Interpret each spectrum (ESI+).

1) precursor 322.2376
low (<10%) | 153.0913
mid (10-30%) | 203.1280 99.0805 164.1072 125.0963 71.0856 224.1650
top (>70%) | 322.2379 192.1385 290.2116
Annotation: C19H32NO3+; most likely C19H31NO3 as [M+H]+. No structure assigned. Class: Organooxygen compounds. Confidence 0.99. Eluted at 1365 s.
Fragment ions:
- 71.0856 = C5H11+
- 99.0805 = C6H11O+
- 125.0963 = C8H13O+ loss of C11H19NO2
- 153.0913 = C9H13O2+ loss of C10H19NO
- 164.1072 = C10H14NO+ loss of C9H18O2
- 192.1385 = C12H18NO+ loss of C7H14O2
- 224.1650 = C13H22NO2+ loss of C6H10O
- 290.2116 = C18H28NO2+ loss of CH4O
- 322.2379 = C19H32NO3+ precursor

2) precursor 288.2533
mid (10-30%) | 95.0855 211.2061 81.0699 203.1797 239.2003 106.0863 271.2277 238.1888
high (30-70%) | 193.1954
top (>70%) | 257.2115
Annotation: C16H34NO3+; most likely C16H30O3 as [M+NH4]+. No structure assigned. Class: Fatty Acyls. Confidence 0.91. Eluted at 1367 s.
Fragment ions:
- 81.0699 = C6H9+
- 95.0855 = C7H11+ loss of C9H23NO3
- 193.1954 = C14H25+ loss of C2H9NO3
- 203.1797 = C15H23+ loss of CH11NO3
- 211.2061 = C14H27O+ loss of C2H7NO2
- 239.2003 = C15H27O2+ loss of CH7NO
- 257.2115 = C15H29O3+ loss of CH5N
- 271.2277 = C16H31O3+ loss of NH3

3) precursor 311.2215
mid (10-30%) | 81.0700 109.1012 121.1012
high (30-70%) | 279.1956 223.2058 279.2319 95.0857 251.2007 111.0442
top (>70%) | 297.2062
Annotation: The ion is C18H31O4+. Confidence 1.00. Eluted at 1372 s.
Fragment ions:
- 81.0700 = C6H9+
- 95.0857 = C7H11+
- 109.1012 = C8H13+
- 111.0442 = C6H7O2+
- 121.1012 = C9H13+ loss of C9H18O4
- 223.2058 = C15H27O+ loss of C3H4O3
- 251.2007 = C16H27O2+ loss of C2H4O2
- 279.1956 = C17H27O3+ loss of CH4O
- 297.2062 = C17H29O4+ loss of CH2

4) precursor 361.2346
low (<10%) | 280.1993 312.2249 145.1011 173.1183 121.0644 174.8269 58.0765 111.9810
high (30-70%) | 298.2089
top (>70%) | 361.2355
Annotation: Unassigned. Eluted at 1373 s.

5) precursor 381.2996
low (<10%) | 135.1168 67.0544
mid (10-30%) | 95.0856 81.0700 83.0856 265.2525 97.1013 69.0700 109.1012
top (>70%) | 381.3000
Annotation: The ion is C23H41O4+. Class: Glycerolipids. Confidence 1.00. Eluted at 1375 s.
Fragment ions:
- 67.0544 = C5H7+
- 69.0700 = C5H9+
- 81.0700 = C6H9+
- 83.0856 = C6H11+
- 95.0856 = C7H11+
- 97.1013 = C7H13+
- 109.1012 = C8H13+
- 135.1168 = C10H15+
- 265.2525 = C18H33O+ loss of C5H8O3
- 381.3000 = C23H41O4+ precursor

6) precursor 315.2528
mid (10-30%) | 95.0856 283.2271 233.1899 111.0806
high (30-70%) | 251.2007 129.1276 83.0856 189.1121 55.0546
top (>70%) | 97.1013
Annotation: C18H35O4+; most likely C18H34O4 as [M+H]+. No structure assigned. Confidence 0.85. Eluted at 1375 s.
Fragment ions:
- 55.0546 = C4H7+
- 83.0856 = C6H11+
- 95.0856 = C7H11+
- 97.1013 = C7H13+
- 111.0806 = C7H11O+
- 129.1276 = C8H17O+ loss of C10H18O3
- 189.1121 = C9H17O4+ loss of C9H18
- 233.1899 = C16H25O+ loss of C2H10O3
- 251.2007 = C16H27O2+ loss of C2H8O2
- 283.2271 = C17H31O3+ loss of CH4O

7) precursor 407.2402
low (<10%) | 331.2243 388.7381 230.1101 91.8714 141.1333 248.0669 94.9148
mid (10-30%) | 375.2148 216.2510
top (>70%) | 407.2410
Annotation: Unassigned. Eluted at 1379 s.

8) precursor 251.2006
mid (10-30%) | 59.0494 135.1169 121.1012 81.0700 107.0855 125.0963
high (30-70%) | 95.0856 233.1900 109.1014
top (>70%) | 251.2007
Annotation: The ion is C16H27O2+. Confidence 1.00. Eluted at 1380 s.
Fragment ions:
- 59.0494 = C3H7O+ loss of C13H20O
- 81.0700 = C6H9+ loss of C10H18O2
- 95.0856 = C7H11+ loss of C9H16O2
- 107.0855 = C8H11+ loss of C8H16O2
- 109.1014 = C8H13+ loss of C8H14O2
- 121.1012 = C9H13+ loss of C7H14O2
- 125.0963 = C8H13O+ loss of C8H14O
- 135.1169 = C10H15+ loss of C6H12O2
- 233.1900 = C16H25O+ loss of H2O
- 251.2007 = C16H27O2+ precursor

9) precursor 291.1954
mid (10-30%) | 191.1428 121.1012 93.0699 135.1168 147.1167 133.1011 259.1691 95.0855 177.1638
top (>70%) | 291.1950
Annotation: The ion is C18H27O3+. Confidence 0.99. Eluted at 1381 s.
Fragment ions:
- 93.0699 = C7H9+ loss of C11H18O3
- 95.0855 = C7H11+ loss of C11H16O3
- 121.1012 = C9H13+ loss of C9H14O3
- 133.1011 = C10H13+ loss of C8H14O3
- 135.1168 = C10H15+ loss of C8H12O3
- 147.1167 = C11H15+ loss of C7H12O3
- 177.1638 = C13H21+ loss of C5H6O3
- 191.1428 = C13H19O+ loss of C5H8O2
- 259.1691 = C17H23O2+ loss of CH4O
- 291.1950 = C18H27O3+ precursor

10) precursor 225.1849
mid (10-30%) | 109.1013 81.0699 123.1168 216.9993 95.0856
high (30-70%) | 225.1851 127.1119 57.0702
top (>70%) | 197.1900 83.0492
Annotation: The ion is C14H25O2+. Confidence 1.00. Eluted at 1390 s.
Fragment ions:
- 57.0702 = C4H9+ loss of C10H16O2
- 81.0699 = C6H9+ loss of C8H16O2
- 83.0492 = C5H7O+ loss of C9H18O
- 95.0856 = C7H11+ loss of C7H14O2
- 109.1013 = C8H13+ loss of C6H12O2
- 123.1168 = C9H15+ loss of C5H10O2
- 127.1119 = C8H15O+ loss of C6H10O
- 197.1900 = C13H25O+ loss of CO
- 225.1851 = C14H25O2+ precursor

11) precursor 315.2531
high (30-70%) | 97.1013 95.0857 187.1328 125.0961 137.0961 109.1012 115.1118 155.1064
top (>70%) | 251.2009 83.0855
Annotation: C18H35O4+; most likely C18H34O4 as [M+H]+. No structure assigned. Confidence 0.86. Eluted at 1396 s.
Fragment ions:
- 83.0855 = C6H11+
- 95.0857 = C7H11+
- 97.1013 = C7H13+
- 109.1012 = C8H13+
- 115.1118 = C7H15O+
- 125.0961 = C8H13O+ loss of C10H22O3
- 137.0961 = C9H13O+ loss of C9H22O3
- 155.1064 = C9H15O2+ loss of C9H20O2
- 187.1328 = C10H19O3+ loss of C8H16O
- 251.2009 = C16H27O2+ loss of C2H8O2

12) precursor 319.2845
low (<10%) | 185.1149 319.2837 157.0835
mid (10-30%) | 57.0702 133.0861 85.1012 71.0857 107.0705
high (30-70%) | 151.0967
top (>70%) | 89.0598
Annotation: Level 2: Triethylene Glycol Monododecyl Ether | C18H38O4 | [M+H]+ | CCCCCCCCCCCCOCCOCCOCCO Branching and double-bond position are not determined by this spectrum. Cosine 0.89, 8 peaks. Eluted at 1401 s.
Fragment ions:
- 57.0702 = C4H9+
- 71.0857 = C5H11+
- 85.1012 = C6H13+
- 107.0705 = C4H11O3+
- 151.0967 = C6H15O4+ loss of C12H24
- 319.2837 = C18H39O4+ precursor

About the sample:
Source given for the study: environmental samples
Study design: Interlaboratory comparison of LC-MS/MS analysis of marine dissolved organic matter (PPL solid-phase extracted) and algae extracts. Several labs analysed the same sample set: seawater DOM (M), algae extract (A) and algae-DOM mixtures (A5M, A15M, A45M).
Material: algae extract 45% in marine DOM
Method: laboratory 24
Extract: PPL solid-phase extraction
Title: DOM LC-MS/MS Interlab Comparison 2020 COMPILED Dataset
